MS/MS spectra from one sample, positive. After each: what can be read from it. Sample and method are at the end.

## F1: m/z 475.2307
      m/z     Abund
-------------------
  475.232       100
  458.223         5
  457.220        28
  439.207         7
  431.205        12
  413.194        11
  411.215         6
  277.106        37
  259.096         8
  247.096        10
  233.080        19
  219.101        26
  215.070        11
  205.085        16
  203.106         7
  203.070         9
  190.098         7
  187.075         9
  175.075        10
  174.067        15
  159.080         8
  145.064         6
Composition C26H35O8+; not identified further. Eluted at 251 s.
Peak formulas, by exact mass: 475.232: precursor; 457.220: C26H33O7+ (H2O lost); 431.205: C24H31O7+ (C2H4O lost); 413.194: C24H29O6+ (C2H6O2 lost); 411.215: C25H31O5+ (CH2O2 + H2O lost); 277.106: C15H17O5+; 259.096: C15H15O4+; 247.096: C14H15O4+; 233.080: C13H13O4+; 219.101: C13H15O3+; 215.070: C13H11O3+; 205.085: C12H13O3+; 203.106: C13H15O2+; 203.070: C12H11O3+; 190.098: C12H14O2+•; 187.075: C12H11O2+; 175.075: C11H11O2+; 174.067: C11H10O2+•; 159.080: C11H11O+; 145.064: C10H9O+

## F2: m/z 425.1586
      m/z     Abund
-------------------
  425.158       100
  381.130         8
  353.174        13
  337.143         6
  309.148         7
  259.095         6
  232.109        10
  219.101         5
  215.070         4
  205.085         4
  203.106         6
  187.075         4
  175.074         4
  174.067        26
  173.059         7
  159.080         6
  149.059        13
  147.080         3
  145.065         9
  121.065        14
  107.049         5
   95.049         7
Composition C24H25O7+; not identified further. Eluted at 256 s.
Peak formulas, by exact mass: 425.158: precursor; 353.174: C22H25O4+ (C2O3 lost); 337.143: C21H21O4+ (C3H4O3 lost); 309.148: C20H21O3+; 259.095: C15H15O4+; 232.109: C14H16O3+•; 219.101: C13H15O3+; 215.070: C13H11O3+; 205.085: C12H13O3+; 203.106: C13H15O2+; 187.075: C12H11O2+; 175.074: C11H11O2+; 174.067: C11H10O2+•; 173.059: C11H9O2+; 159.080: C11H11O+; 149.059: C9H9O2+; 147.080: C10H11O+; 145.065: C10H9O+; 121.065: C8H9O+; 107.049: C7H7O+; 95.049: C6H7O+

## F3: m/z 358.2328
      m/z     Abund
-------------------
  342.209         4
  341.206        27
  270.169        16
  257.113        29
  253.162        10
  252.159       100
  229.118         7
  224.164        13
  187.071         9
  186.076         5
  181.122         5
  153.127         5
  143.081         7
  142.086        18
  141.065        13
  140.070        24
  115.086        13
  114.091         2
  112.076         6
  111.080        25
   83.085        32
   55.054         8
Ion C17H32N3O5+, likely [M+NH4]+ of C17H28N2O5; structure open. Eluted at 257 s.
Peak formulas, by exact mass: 341.206: C17H29N2O5+ (NH3 lost); 270.169: C14H24NO4+ (C3H8N2O lost); 257.113: C11H17N2O5+; 252.159: C14H22NO3+; 229.118: C10H17N2O4+; 224.164: C13H22NO2+; 187.071: C7H11N2O4+; 186.076: C8H12NO4+; 181.122: C11H17O2+; 153.127: C10H17O+; 143.081: C6H11N2O2+; 142.086: C7H12NO2+; 141.065: C6H9N2O2+; 140.070: C7H10NO2+; 115.086: C5H11N2O+; 112.076: C6H10NO+; 111.080: C7H11O+; 83.085: C6H11+; 55.054: C4H7+

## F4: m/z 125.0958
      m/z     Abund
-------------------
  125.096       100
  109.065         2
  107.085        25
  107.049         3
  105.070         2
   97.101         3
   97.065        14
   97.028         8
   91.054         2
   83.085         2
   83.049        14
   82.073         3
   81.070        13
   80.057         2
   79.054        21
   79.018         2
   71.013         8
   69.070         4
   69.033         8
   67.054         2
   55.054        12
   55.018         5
Composition C8H13O+; not identified further. Eluted at 250 s.
Peak formulas, by exact mass: 125.096: precursor; 109.065: C7H9O+ (CH4 lost); 107.085: C8H11+ (H2O lost); 97.101: C7H13+ (CO lost); 97.065: C6H9O+ (C2H4 lost); 91.054: C7H7+ (CH6O lost); 83.085: C6H11+ (C2H2O lost); 83.049: C5H7O+ (C3H6 lost); 81.070: C6H9+ (C2H4O lost); 79.054: C6H7+ (C2H6O lost); 69.070: C5H9+ (C3H4O lost); 69.033: C4H5O+ (C4H8 lost); 67.054: C5H7+ (C3H6O lost); 55.054: C4H7+ (C4H6O lost); 55.018: C3H3O+ (C5H10 lost)

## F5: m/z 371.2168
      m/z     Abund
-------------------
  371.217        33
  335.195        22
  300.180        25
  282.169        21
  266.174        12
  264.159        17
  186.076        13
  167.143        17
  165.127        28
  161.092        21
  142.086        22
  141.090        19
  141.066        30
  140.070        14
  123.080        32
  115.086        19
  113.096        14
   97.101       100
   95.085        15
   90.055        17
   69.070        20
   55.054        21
Ion formula probably C18H31N2O6+. This ion alone may not settle the call. Eluted at 252 s.
Peak formulas, by exact mass: 371.217: precursor; 335.195: C18H27N2O4+ (2 H2O lost); 300.180: C15H26NO5+ (C3H5NO lost); 282.169: C15H24NO4+ (C3H7NO2 lost); 266.174: C15H24NO3+; 264.159: C15H22NO3+; 186.076: C8H12NO4+; 167.143: C11H19O+; 165.127: C11H17O+; 161.092: C6H13N2O3+; 142.086: C7H12NO2+; 141.090: C8H13O2+; 141.066: C6H9N2O2+; 140.070: C7H10NO2+; 123.080: C8H11O+; 115.086: C5H11N2O+; 113.096: C7H13O+; 97.101: C7H13+; 95.085: C7H11+; 90.055: C3H8NO2+; 69.070: C5H9+; 55.054: C4H7+

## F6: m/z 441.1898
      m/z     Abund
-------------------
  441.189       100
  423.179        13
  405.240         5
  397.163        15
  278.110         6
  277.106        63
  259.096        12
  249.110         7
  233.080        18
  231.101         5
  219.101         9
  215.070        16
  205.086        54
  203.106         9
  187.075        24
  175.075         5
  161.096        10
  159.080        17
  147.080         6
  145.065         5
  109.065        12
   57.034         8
Composition C25H29O7+; not identified further. Eluted at 254 s.
Peak formulas, by exact mass: 441.189: precursor; 423.179: C25H27O6+ (H2O lost); 397.163: C23H25O6+ (C2H4O lost); 277.106: C15H17O5+; 259.096: C15H15O4+; 233.080: C13H13O4+; 231.101: C14H15O3+; 219.101: C13H15O3+; 215.070: C13H11O3+; 205.086: C12H13O3+; 203.106: C13H15O2+; 187.075: C12H11O2+; 175.075: C11H11O2+; 161.096: C11H13O+; 159.080: C11H11O+; 147.080: C10H11O+; 145.065: C10H9O+; 109.065: C7H9O+; 57.034: C3H5O+

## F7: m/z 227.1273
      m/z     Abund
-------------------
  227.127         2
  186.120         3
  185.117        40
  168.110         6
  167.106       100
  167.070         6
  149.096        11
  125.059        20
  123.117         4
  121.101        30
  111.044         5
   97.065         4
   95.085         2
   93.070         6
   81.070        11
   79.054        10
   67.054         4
Composition C12H19O4+; not identified further. Eluted at 257 s.
Peak formulas, by exact mass: 227.127: precursor; 185.117: C10H17O3+ (C2H2O lost); 167.106: C10H15O2+ (C2H4O2 lost); 167.070: C9H11O3+ (C3H8O lost); 149.096: C10H13O+ (C2H6O3 lost); 125.059: C7H9O2+; 123.117: C9H15+; 111.044: C6H7O2+; 93.070: C7H9+; 81.070: C6H9+; 79.054: C6H7+

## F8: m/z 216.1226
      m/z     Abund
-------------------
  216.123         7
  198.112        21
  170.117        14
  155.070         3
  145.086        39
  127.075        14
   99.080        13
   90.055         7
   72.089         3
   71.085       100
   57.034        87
Composition C10H18NO4+; not identified further. Eluted at 252 s.
Peak formulas, by exact mass: 216.123: precursor; 198.112: C10H16NO3+ (H2O lost); 170.117: C9H16NO2+ (CH2O2 lost); 145.086: C7H13O3+ (C3H5NO lost); 127.075: C7H11O2+ (C3H7NO2 lost); 99.080: C6H11O+; 90.055: C3H8NO2+; 71.085: C5H11+; 57.034: C3H5O+

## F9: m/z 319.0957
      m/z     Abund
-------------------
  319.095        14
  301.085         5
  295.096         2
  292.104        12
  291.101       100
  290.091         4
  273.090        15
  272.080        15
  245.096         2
Composition C20H15O4+; not identified further. Eluted at 255 s.
Peak formulas, by exact mass: 319.095: precursor; 301.085: C20H13O3+ (H2O lost); 291.101: C19H15O3+ (CO lost); 273.090: C19H13O2+ (CH2O2 lost)

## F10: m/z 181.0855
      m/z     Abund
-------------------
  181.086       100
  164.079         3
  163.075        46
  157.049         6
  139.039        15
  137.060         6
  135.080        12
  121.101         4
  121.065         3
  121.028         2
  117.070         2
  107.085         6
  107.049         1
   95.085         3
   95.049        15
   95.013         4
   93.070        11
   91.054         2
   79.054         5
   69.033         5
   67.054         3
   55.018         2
Ion C10H13O3+, likely [M+H]+ of C10H12O3; structure open. Eluted at 253 s.
Peak formulas, by exact mass: 181.086: precursor; 163.075: C10H11O2+ (H2O lost); 139.039: C7H7O3+ (C3H6 lost); 137.060: C8H9O2+ (C2H4O lost); 135.080: C9H11O+ (CH2O2 lost); 121.065: C8H9O+ (C2H4O2 lost); 117.070: C9H9+ (CH2O2 + H2O lost); 107.085: C8H11+ (C2H2O3 lost); 95.085: C7H11+ (C3H2O3 lost); 95.049: C6H7O+ (C4H6O2 lost); 95.013: C5H3O2+ (C5H10O lost); 93.070: C7H9+ (C3H4O3 lost); 79.054: C6H7+; 69.033: C4H5O+; 67.054: C5H7+

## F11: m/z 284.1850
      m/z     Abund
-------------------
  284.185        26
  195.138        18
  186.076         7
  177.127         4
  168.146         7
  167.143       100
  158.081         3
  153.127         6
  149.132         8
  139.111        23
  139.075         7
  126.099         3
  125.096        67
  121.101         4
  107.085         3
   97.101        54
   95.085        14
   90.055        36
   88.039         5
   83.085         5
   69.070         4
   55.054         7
Composition C15H26NO4+; not identified further. Likely class: Carboxylic acids and derivatives. Eluted at 251 s.
Peak formulas, by exact mass: 284.185: precursor; 195.138: C12H19O2+ (C3H7NO2 lost); 186.076: C8H12NO4+ (C7H14 lost); 177.127: C12H17O+; 167.143: C11H19O+; 153.127: C10H17O+; 149.132: C11H17+; 139.111: C9H15O+; 139.075: C8H11O2+; 125.096: C8H13O+; 97.101: C7H13+; 95.085: C7H11+; 90.055: C3H8NO2+; 88.039: C3H6NO2+; 83.085: C6H11+; 55.054: C4H7+

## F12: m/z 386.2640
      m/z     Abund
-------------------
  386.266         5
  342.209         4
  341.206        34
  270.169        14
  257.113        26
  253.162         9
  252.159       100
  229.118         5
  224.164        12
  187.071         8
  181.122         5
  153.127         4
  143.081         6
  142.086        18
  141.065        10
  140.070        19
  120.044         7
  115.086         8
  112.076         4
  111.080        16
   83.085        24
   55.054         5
Composition C19H36N3O5+; not identified further. Eluted at 257 s.
Peak formulas, by exact mass: 386.266: precursor; 341.206: C17H29N2O5+ (C2H7N lost); 270.169: C14H24NO4+; 257.113: C11H17N2O5+; 252.159: C14H22NO3+; 229.118: C10H17N2O4+; 224.164: C13H22NO2+; 187.071: C7H11N2O4+; 181.122: C11H17O2+; 153.127: C10H17O+; 143.081: C6H11N2O2+; 142.086: C7H12NO2+; 141.065: C6H9N2O2+; 140.070: C7H10NO2+; 120.044: C7H6NO+; 115.086: C5H11N2O+; 112.076: C6H10NO+; 111.080: C7H11O+; 83.085: C6H11+; 55.054: C4H7+

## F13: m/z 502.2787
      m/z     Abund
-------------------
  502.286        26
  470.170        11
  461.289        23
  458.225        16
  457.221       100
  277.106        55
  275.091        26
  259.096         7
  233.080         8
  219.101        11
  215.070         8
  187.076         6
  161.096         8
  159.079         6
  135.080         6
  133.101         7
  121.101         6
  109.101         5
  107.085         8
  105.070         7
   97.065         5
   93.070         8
Ion C28H40NO7+, likely [M+NH4]+ of C28H36O7; structure open. Eluted at 254 s.
Peak formulas, by exact mass: 457.221: C26H33O7+ (C2H7N lost); 277.106: C15H17O5+; 275.091: C15H15O5+; 259.096: C15H15O4+; 233.080: C13H13O4+; 219.101: C13H15O3+; 215.070: C13H11O3+; 187.076: C12H11O2+; 161.096: C11H13O+; 159.079: C11H11O+; 135.080: C9H11O+; 133.101: C10H13+; 109.101: C8H13+; 107.085: C8H11+; 105.070: C8H9+; 97.065: C6H9O+; 93.070: C7H9+

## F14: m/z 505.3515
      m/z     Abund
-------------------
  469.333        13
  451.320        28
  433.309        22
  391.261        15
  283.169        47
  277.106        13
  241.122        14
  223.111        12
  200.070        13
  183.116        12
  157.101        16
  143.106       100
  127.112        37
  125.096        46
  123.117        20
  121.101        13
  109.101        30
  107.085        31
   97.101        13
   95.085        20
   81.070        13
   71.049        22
Ion C30H49O6+, likely [M+H]+ of C30H48O6; structure open. Eluted at 256 s.
Peak formulas, by exact mass: 451.320: C30H43O3+ (3 H2O lost); 433.309: C30H41O2+ (H8O4 lost); 391.261: C27H35O2+; 277.106: C15H17O5+; 241.122: C16H17O2+; 223.111: C16H15O+; 183.116: C14H15+; 157.101: C12H13+; 143.106: C8H15O2+; 127.112: C8H15O+; 125.096: C8H13O+; 123.117: C9H15+; 109.101: C8H13+; 107.085: C8H11+; 97.101: C7H13+; 95.085: C7H11+; 81.070: C6H9+; 71.049: C4H7O+

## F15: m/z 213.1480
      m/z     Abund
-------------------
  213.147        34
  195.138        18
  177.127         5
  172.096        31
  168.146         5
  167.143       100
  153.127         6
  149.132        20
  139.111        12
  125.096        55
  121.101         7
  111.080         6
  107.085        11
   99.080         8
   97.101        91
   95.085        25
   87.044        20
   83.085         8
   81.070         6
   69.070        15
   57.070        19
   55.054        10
Composition C12H21O3+; not identified further. Eluted at 250 s.
Peak formulas, by exact mass: 213.147: precursor; 195.138: C12H19O2+ (H2O lost); 177.127: C12H17O+ (2 H2O lost); 167.143: C11H19O+ (CH2O2 lost); 153.127: C10H17O+ (C2H4O2 lost); 149.132: C11H17+ (CH2O2 + H2O lost); 139.111: C9H15O+ (C3H6O2 lost); 125.096: C8H13O+ (C4H8O2 lost); 111.080: C7H11O+; 107.085: C8H11+; 99.080: C6H11O+; 97.101: C7H13+; 95.085: C7H11+; 87.044: C4H7O2+; 83.085: C6H11+; 81.070: C6H9+; 69.070: C5H9+; 57.070: C4H9+; 55.054: C4H7+

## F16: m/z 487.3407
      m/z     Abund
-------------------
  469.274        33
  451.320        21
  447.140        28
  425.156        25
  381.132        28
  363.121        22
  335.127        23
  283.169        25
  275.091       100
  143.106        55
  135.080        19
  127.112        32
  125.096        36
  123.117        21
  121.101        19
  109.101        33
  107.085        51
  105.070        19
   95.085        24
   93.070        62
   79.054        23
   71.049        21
Composition C30H47O5+; not identified further. Eluted at 257 s.
Candidates, with the chance of each: 0.11 CC(C)(O)C1CCC(C)(C2C(O)CC3(C)C4CC(O)C5C(C)(C)OC(=O)CCC56CC46CCC23C)O1 as [M+H-H2O]+; 0.04 CC(C)(O)C1CCC(C)(C2C(O)CC3(C)C4CC(O)C5C(C)(C)C(=O)C=CC56CC46CCC23C)O1 as [M+H]+ (in silico); 0.85 something else
Peak formulas, by exact mass: 451.320: C30H43O3+ (2 H2O lost); 283.169: C19H23O2+; 275.091: C15H15O5+; 143.106: C8H15O2+; 135.080: C9H11O+; 127.112: C8H15O+; 125.096: C8H13O+; 123.117: C9H15+; 109.101: C8H13+; 107.085: C8H11+; 105.070: C8H9+; 95.085: C7H11+; 93.070: C7H9+; 79.054: C6H7+; 71.049: C4H7O+

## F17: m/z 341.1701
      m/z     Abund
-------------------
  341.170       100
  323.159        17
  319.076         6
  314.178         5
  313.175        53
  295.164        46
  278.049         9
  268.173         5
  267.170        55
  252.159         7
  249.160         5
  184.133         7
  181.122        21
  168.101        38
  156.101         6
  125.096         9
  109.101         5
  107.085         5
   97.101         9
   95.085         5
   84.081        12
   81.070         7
Ion C16H25N2O6+, likely [M+H]+ of C16H24N2O6; structure open. Eluted at 251 s.
Peak formulas, by exact mass: 341.170: precursor; 323.159: C16H23N2O5+ (H2O lost); 313.175: C15H25N2O5+ (CO lost); 295.164: C15H23N2O4+ (CH2O2 lost); 267.170: C14H23N2O3+ (C2H2O3 lost); 252.159: C14H22NO3+ (C2H3NO3 lost); 249.160: C14H21N2O2+ (C2H4O4 lost); 184.133: C10H18NO2+; 181.122: C11H17O2+; 168.101: C9H14NO2+; 156.101: C8H14NO2+; 125.096: C8H13O+; 109.101: C8H13+; 107.085: C8H11+; 97.101: C7H13+; 95.085: C7H11+; 84.081: C5H10N+; 81.070: C6H9+

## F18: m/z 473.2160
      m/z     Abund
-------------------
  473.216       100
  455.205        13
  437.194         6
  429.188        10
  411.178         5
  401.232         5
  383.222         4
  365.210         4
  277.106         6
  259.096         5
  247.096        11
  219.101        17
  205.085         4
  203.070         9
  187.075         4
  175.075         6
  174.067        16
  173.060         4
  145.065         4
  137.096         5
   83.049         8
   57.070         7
Composition C26H33O8+; not identified further. Eluted at 256 s.
Peak formulas, by exact mass: 473.216: precursor; 455.205: C26H31O7+ (H2O lost); 437.194: C26H29O6+ (2 H2O lost); 401.232: C24H33O5+ (C2O3 lost); 383.222: C24H31O4+ (C2H2O4 lost); 365.210: C24H29O3+; 277.106: C15H17O5+; 259.096: C15H15O4+; 247.096: C14H15O4+; 219.101: C13H15O3+; 205.085: C12H13O3+; 203.070: C12H11O3+; 187.075: C12H11O2+; 175.075: C11H11O2+; 174.067: C11H10O2+•; 173.060: C11H9O2+; 145.065: C10H9O+; 137.096: C9H13O+; 83.049: C5H7O+; 57.070: C4H9+

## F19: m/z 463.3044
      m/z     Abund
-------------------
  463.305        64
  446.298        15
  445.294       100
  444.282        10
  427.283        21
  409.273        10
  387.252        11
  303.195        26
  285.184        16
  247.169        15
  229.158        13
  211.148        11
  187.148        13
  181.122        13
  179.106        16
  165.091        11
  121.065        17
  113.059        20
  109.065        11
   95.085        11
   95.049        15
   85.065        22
Composition C27H43O6+; not identified further. Likely class: Steroids and steroid derivatives. Eluted at 255 s.
Peak formulas, by exact mass: 463.305: precursor; 445.294: C27H41O5+ (H2O lost); 427.283: C27H39O4+ (2 H2O lost); 409.273: C27H37O3+ (3 H2O lost); 387.252: C24H35O4+ (C3H8O2 lost); 303.195: C19H27O3+; 285.184: C19H25O2+; 247.169: C16H23O2+; 229.158: C16H21O+; 211.148: C16H19+; 187.148: C14H19+; 181.122: C11H17O2+; 179.106: C11H15O2+; 165.091: C10H13O2+; 121.065: C8H9O+; 113.059: C6H9O2+; 109.065: C7H9O+; 95.085: C7H11+; 95.049: C6H7O+; 85.065: C5H9O+

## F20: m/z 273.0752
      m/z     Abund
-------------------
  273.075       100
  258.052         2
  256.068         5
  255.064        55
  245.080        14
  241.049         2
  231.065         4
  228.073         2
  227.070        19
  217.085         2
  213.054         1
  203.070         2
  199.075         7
Composition C15H13O5+; not identified further. Eluted at 250 s.
Peak formulas, by exact mass: 273.075: precursor; 255.064: C15H11O4+ (H2O lost); 245.080: C14H13O4+ (CO lost); 231.065: C13H11O4+ (C2H2O lost); 227.070: C14H11O3+ (CH2O2 lost); 217.085: C13H13O3+ (C2O2 lost); 203.070: C12H11O3+ (C3H2O2 lost); 199.075: C13H11O2+ (C2H2O3 lost)

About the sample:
Organism: Alternaria
Instrument: Q Exactive
Sample: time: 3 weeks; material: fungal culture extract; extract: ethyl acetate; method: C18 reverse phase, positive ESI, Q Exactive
Project: Chemical and Genetic Fungal Diversity
Tags: LCMS, ALTERNARIA
